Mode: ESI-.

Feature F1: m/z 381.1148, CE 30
142.051 : 16 C6H8NO3-
145.930 : 6
148.044 : 16 C5H10NO2S-
190.054 : 100 C7H12NO3S-
Result: Composition C14H25N2O6S2-; not identified further. Class: Carboxylic acids and derivatives. Elutes at 193 s.

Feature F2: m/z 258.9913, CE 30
79.957 : 4
80.965 : 4
128.035 : 49
130.087 : 31
146.938 : 3
179.014 : 2
179.035 : 100 C9H7O4-
179.055 : 3
187.053 : 4
191.057 : 4
197.129 : 6
215.001 : 29 C8H7O5S-
223.109 : 8
241.119 : 10
258.991 : 65 C9H7O7S- (precursor)
Result: Ion C9H7O7S-, likely [M-H]- of C9H8O7S; structure open. Elutes at 194 s.
Possible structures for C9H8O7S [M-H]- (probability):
- 2-hydroxy-3-(4-sulfooxyphenyl)prop-2-enoic acid, O=C(O)C(O)=Cc1ccc(OS(=O)(=O)O)cc1 (0.07)
- caffeic acid 3-sulfate, O=C(O)C=Cc1ccc(O)c(OS(=O)(=O)O)c1 (0.06)
- Caffeic acid 4-O-sulfate, O=C(O)C=Cc1ccc(OS(=O)(=O)O)c(O)c1 (0.05)
- other (0.82)

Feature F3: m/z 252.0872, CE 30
61.988 : 9
80.965 : 3
88.040 : 85 C3H6NO2-
102.056 : 4 C4H8NO2-
107.050 : 10 C7H7O- (piece *Cc1ccc(O)cc1)
119.050 : 16 C8H7O-
134.061 : 3 C8H8NO-
136.077 : 8 C8H10NO-
146.046 : 21 C5H8NO4- (piece *C(N=C(O)C(C)O)C(=O)O)
163.040 : 7 C9H7O3- (piece *C(Cc1ccc(O)cc1)C(=O)O)
180.066 : 10 C9H10NO3-
189.038 : 4
208.097 : 34 C11H14NO3-
252.087 : 100 C12H14NO5- (precursor)
Result: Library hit: N-Lactoyl-tyrosine (N-Lac-Tyr); C12H15NO5; [M-H]-; N(=C(O)C(C)O)C(Cc1ccc(O)cc1)C(=O)O. Elutes at 194 s.

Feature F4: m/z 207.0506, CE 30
59.014 : 17 C2H3O2-
61.988 : 2
71.014 : 2
73.029 : 40 C3H5O2-
79.957 : 10
80.965 : 11
83.014 : 3
85.030 : 3
89.024 : 5 C3H5O3-
101.024 : 3
101.941 : 17
113.024 : 2
117.936 : 13
118.993 : 4
119.054 : 21
125.873 : 4
127.870 : 6
131.035 : 5 C5H7O4-
133.050 : 14 C5H9O4-
145.931 : 17
161.045 : 100 C6H9O5-
162.983 : 15
163.059 : 2
163.847 : 3
179.936 : 3
Result: Composition C7H11O7-; not identified further. Elutes at 194 s.

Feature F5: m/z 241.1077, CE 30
59.014 : 100 C2H3O2-
79.957 : 3
80.965 : 2
119.050 : 21 C8H7O-
121.066 : 3
123.045 : 3
145.065 : 2
151.076 : 8 C9H11O2-
161.097 : 3
163.076 : 11 C10H11O2-
179.108 : 5 C11H15O2-
241.108 : 54 C12H17O5- (precursor)
Result: Composition C12H17O5-; not identified further. Elutes at 194 s.

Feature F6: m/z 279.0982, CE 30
79.958 : 5
80.965 : 14
98.025 : 10 C4H4NO2-
109.017 : 17 C5H3NO2-•
113.035 : 44 C4H5N2O2-
124.008 : 8
125.037 : 5
126.043 : 52 C5H6N2O2-•
139.170 : 5
147.045 : 15 C9H7O2- (piece *C(Cc1ccccc1)C(=O)O)
148.077 : 13 C9H10NO-
164.071 : 100 C9H10NO2- (piece *NC(Cc1ccccc1)C(=O)O)
174.093 : 6 C11H12NO-
175.088 : 52 C10H11N2O-
180.067 : 6
188.035 : 7
199.087 : 19 C12H11N2O-
200.071 : 47 C12H10NO2-
217.098 : 89 C12H13N2O2-
220.935 : 6
241.108 : 11
244.062 : 31 C13H10NO4-
261.088 : 69 C13H13N2O4-
279.101 : 34 C13H15N2O5- (precursor)
Result: Asp-Phe, C13H16N2O5, [M-H]-, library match (level 2). SMILES NC(CC(=O)O)C(=O)NC(Cc1ccccc1)C(=O)O No standard was run, so an isomer is possible. Elutes at 195 s.

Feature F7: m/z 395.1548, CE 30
57.035 : 64 C3H5O-
59.014 : 60 C2H3O2-
71.014 : 4
79.957 : 2
80.965 : 21
89.024 : 2
99.045 : 71 C5H7O2-
101.024 : 28 C4H5O3-
113.024 : 4 C5H5O3-
125.024 : 24 C6H5O3-
159.066 : 4
161.045 : 28 C6H9O5-
239.056 : 2
241.002 : 3
251.113 : 100 C10H19O7-
293.124 : 2
308.070 : 3
315.072 : 4 C13H15O9-
377.018 : 20
Result: Composition C16H27O11-; not identified further. Elutes at 196 s.

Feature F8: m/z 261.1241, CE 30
79.957 : 3
80.965 : 4
91.055 : 8 C7H7-
113.035 : 2
113.072 : 61 C5H9N2O-
126.043 : 4
147.045 : 17 C9H7O2-
164.072 : 4 C9H10NO2-
174.055 : 4 C10H8NO2-
175.088 : 2 C10H11N2O-
179.034 : 5
181.050 : 3
194.765 : 2
217.099 : 4
217.133 : 8 C13H17N2O-
261.124 : 100 C14H17N2O3- (precursor)
Result: Composition C14H17N2O3-; not identified further. Class: Carboxylic acids and derivatives. Elutes at 196 s.

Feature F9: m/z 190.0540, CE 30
46.996 : 77 CH3S-
79.957 : 10
80.965 : 3
84.045 : 8 C4H6NO-
98.061 : 20 C5H8NO-
102.949 : 73
110.033 : 2
111.008 : 2
112.040 : 6 C5H6NO2-
142.051 : 82 C6H8NO3-
143.865 : 15
146.062 : 5
146.898 : 3
146.938 : 28
148.044 : 100 C5H10NO2S-
161.876 : 3
162.893 : 3
190.054 : 73 C7H12NO3S- (precursor)
Result: Tentative: N-acetyl-dl-methionine (C7H13NO3S, [M-H]-), C(C)(O)=NC(CCSC)C(=O)O, or a close isomer. Belongs to Organic acids and derivatives / Carboxylic acids and derivatives. Elutes at 197 s.

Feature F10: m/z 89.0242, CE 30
41.003 : 1 C2HO-
43.019 : 14 C2H3O-
59.014 : 1 C2H3O2-
71.014 : 1 C3H3O2-
87.009 : 1
89.024 : 100 C3H5O3- (precursor)
Result: Composition C3H5O3-; not identified further. Elutes at 197 s.

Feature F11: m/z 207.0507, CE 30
59.014 : 19 C2H3O2-
73.029 : 32 C3H5O2-
79.957 : 9
80.965 : 9
101.941 : 21
117.936 : 15
133.050 : 11 C5H9O4-
145.931 : 14
161.045 : 100 C6H9O5-
162.983 : 17
Result: Composition C7H11O7-; not identified further. Elutes at 198 s.

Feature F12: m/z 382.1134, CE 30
59.014 : 5 C2H3O2-
71.014 : 3
75.009 : 10 C2H3O3-
87.009 : 22 C3H3O3-
89.024 : 6 C3H5O3-
101.024 : 4 C4H5O3-
113.024 : 3
119.035 : 2
132.045 : 15 C8H6NO-
158.061 : 47 C10H8NO-
174.056 : 3
202.051 : 100 C11H8NO3-
220.061 : 15 C11H10NO4-
237.061 : 22 C8H13O8-
249.061 : 22 C9H13O8-
260.104 : 3
382.113 : 51 C17H20NO9- (precursor)
Result: Ion C17H20NO9-, likely [M-H]- of C17H21NO9; structure open. Elutes at 200 s.
Possible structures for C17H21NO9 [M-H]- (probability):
- O=C(O)C(Cc1c[nH]c2ccc(O)cc12)OC1OC(CO)C(O)C(O)C1O (in silico) (0.09)
- O=C(O)C(CC1C(=O)Nc2ccccc21)OC1OC(CO)C(O)C(O)C1O (in silico) (0.03)
- other (0.88)

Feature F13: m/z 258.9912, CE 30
59.014 : 3
74.025 : 3
79.958 : 3
80.965 : 5 HO3S-
86.025 : 3
96.960 : 3
116.050 : 3
128.035 : 40
130.087 : 22
135.045 : 5 C8H7O2-
146.938 : 2
171.093 : 4
179.035 : 100 C9H7O4-
179.055 : 3
179.066 : 3
180.039 : 2
180.066 : 2
197.129 : 4
215.002 : 5 C8H7O5S-
215.082 : 7
215.128 : 7
223.108 : 4
241.119 : 10
258.992 : 12 C9H7O7S- (precursor)
Result: Ion C9H7O7S-, likely [M-H]- of C9H8O7S; structure open. Elutes at 200 s.
Possible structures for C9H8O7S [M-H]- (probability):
- 2-hydroxy-3-(4-sulfooxyphenyl)prop-2-enoic acid, O=C(O)C(O)=Cc1ccc(OS(=O)(=O)O)cc1 (0.07)
- caffeic acid 3-sulfate, O=C(O)C=Cc1ccc(O)c(OS(=O)(=O)O)c1 (0.06)
- Caffeic acid 4-O-sulfate, O=C(O)C=Cc1ccc(OS(=O)(=O)O)c(O)c1 (0.05)
- other (0.82)

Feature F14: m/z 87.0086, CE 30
41.003 : 2 C2HO-
43.019 : 5 C2H3O-
59.013 : 1 C2H3O2-
87.009 : 100 C3H3O3- (precursor)
Result: Composition C3H3O3-; not identified further. Elutes at 201 s.

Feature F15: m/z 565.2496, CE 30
71.014 : 6
85.030 : 2
89.024 : 5 C3H5O3-
99.009 : 3
101.024 : 7 C4H5O3-
113.024 : 5 C5H5O3-
119.035 : 5
120.961 : 2
149.045 : 3 C5H9O5-
161.045 : 15 C6H9O5-
179.056 : 4
191.056 : 4 C7H11O6-
207.141 : 2
225.149 : 6 C13H21O3-
387.201 : 19 C19H31O8-
519.142 : 3
519.244 : 100 C24H39O12-
519.324 : 2
519.342 : 4
520.244 : 3
Result: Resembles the [M+HCOO]- spectrum of 2-Cyclohexen-1-one, 3,5,5-trimethyl-4-[3-[(6-O-beta-D-xylopyranosyl-beta-D-glucopyranosyl)oxy]butyl]- (CC1=C(CCC(C)OC2OC(COC3OCC(O)C(O)C3O)C(O)C(O)C2O)C(C)(C)CC(=O)C1, m/z 549.2553); the precursor differs by +O. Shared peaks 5, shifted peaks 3. Formula C24H40O12, [M+HCOO]-. Suggests an extra oxygen (hydroxylated or oxidized form). The link is tentative. Elutes at 201 s.

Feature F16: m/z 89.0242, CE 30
41.003 : 1 C2HO-
43.019 : 14 C2H3O-
59.014 : 1 C2H3O2-
71.014 : 1 C3H3O2-
89.024 : 100 C3H5O3- (precursor)
Result: Composition C3H5O3-; not identified further. Elutes at 202 s.

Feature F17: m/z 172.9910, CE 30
59.014 : 1
79.957 : 8
93.034 : 55 C6H5O- (piece *Oc1ccccc1)
111.081 : 6
127.076 : 2
128.878 : 2
130.087 : 1
172.991 : 100 C6H5O4S- (precursor)
Result: C6H6O4S, seen as [M-H]-; assigned to Phenylsulfate, O=S(=O)(O)Oc1ccccc1. Class: Organic sulfuric acids and derivatives. Elutes at 203 s.
Possible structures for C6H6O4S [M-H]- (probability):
- Phenylsulfate, O=S(=O)(O)Oc1ccccc1 (0.92)
- other (0.08)

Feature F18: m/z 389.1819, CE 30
59.014 : 26 C2H3O2-
71.014 : 11 C3H3O2-
80.965 : 7
85.029 : 4 C4H5O2-
89.024 : 32 C3H5O3-
101.024 : 16 C4H5O3-
113.024 : 10 C5H5O3-
119.035 : 21 C4H7O4-
127.051 : 3
147.117 : 2 C11H15-
163.113 : 6 C11H15O-
190.051 : 3
191.053 : 3
209.118 : 32 C12H17O3-
275.105 : 3
389.179 : 100 C18H29O9- (precursor)
Result: Ion C18H29O9-, likely [M-H]- of C18H30O9; structure open. Class: Fatty Acyls. Elutes at 203 s.

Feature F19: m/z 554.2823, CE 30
114.056 : 3
115.051 : 5 C4H7N2O2-
155.046 : 9 C6H7N2O3-
195.067 : 3
195.113 : 2
197.045 : 5 C9H9O5-
211.108 : 23 C10H15N2O3-
254.114 : 5 C11H16N3O4-
323.210 : 2
367.198 : 2
380.229 : 7 C18H30N5O4-
422.240 : 26 C20H32N5O5-
466.230 : 100 C21H32N5O7-
467.234 : 2
492.247 : 4
510.159 : 2
510.256 : 59 C23H36N5O8-
554.286 : 15 C25H40N5O9- (precursor)
Result: Ion C25H40N5O9-, likely [M-H]- of C25H41N5O9; structure open. Class: Polypeptides. Elutes at 203 s.
Possible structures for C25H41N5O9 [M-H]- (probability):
- CC(=O)NC(C(=O)NC(C(=O)NC(C(=O)N1CCCC1C(=O)N1CCCC1C(=O)O)C(C)C)C(C)O)C(C)O (in silico) (0.20)
- other (0.80)

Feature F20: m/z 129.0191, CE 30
41.998 : 2
44.998 : 7 CHO2-
57.034 : 4
73.029 : 3
85.029 : 100 C4H5O2-
88.040 : 4
101.024 : 12 C4H5O3-
129.019 : 56 C5H5O4- (precursor)
Result: Ion C5H5O4-, likely [M-H]- of C5H6O4; structure open. Elutes at 203 s.
Possible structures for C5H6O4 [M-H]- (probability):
- Citraconic acid, CC(=CC(=O)O)C(=O)O (0.17)
- 2-methyl-3,4-dioxobutanoic acid, CC(C(=O)O)C(=O)C=O (0.07)
- O=C1CCC(C(=O)O)O1 (0.04)
- 2,5-dioxopentanoic acid, O=CCCC(=O)C(=O)O (0.04)
- other (0.68)

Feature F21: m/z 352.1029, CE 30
61.988 : 3
80.965 : 4
101.024 : 2
124.007 : 3
146.061 : 32 C9H8NO-
172.040 : 8 C10H6NO2-
190.051 : 100 C10H8NO3-
214.051 : 3
232.061 : 12 C12H10NO4-
Result: Ion C16H18NO8-, likely [M-H]- of C16H19NO8; structure open. Elutes at 203 s.

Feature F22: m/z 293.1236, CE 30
59.014 : 11 C2H3O2-
69.923 : 2
71.014 : 6 C3H3O2-
79.957 : 2
80.965 : 5
89.024 : 19 C3H5O3-
101.024 : 7 C4H5O3-
113.024 : 5 C5H5O3-
113.061 : 3 C6H9O2-
119.035 : 17 C4H7O4-
127.051 : 5
128.035 : 21
131.071 : 23 C6H11O3-
162.019 : 4
164.071 : 12
170.942 : 2
171.149 : 2
173.083 : 2
179.057 : 3 C6H11O6-
180.946 : 2
222.040 : 3
257.094 : 2
275.105 : 6
293.123 : 100 C12H21O8- (precursor)
Result: Ion C12H21O8-, likely [M-H]- of C12H22O8; structure open. Elutes at 203 s.

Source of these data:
Organism: Mus musculus
Acquired on: Thermo Orbitrap Exploris 120
Strain: C57BL/6J
Treatment: sodium fluoride (gavage)
Extract: 80% methanol-water
Material: ileal contents
Time: 8 weeks
Dose: 24 mg/kg
Data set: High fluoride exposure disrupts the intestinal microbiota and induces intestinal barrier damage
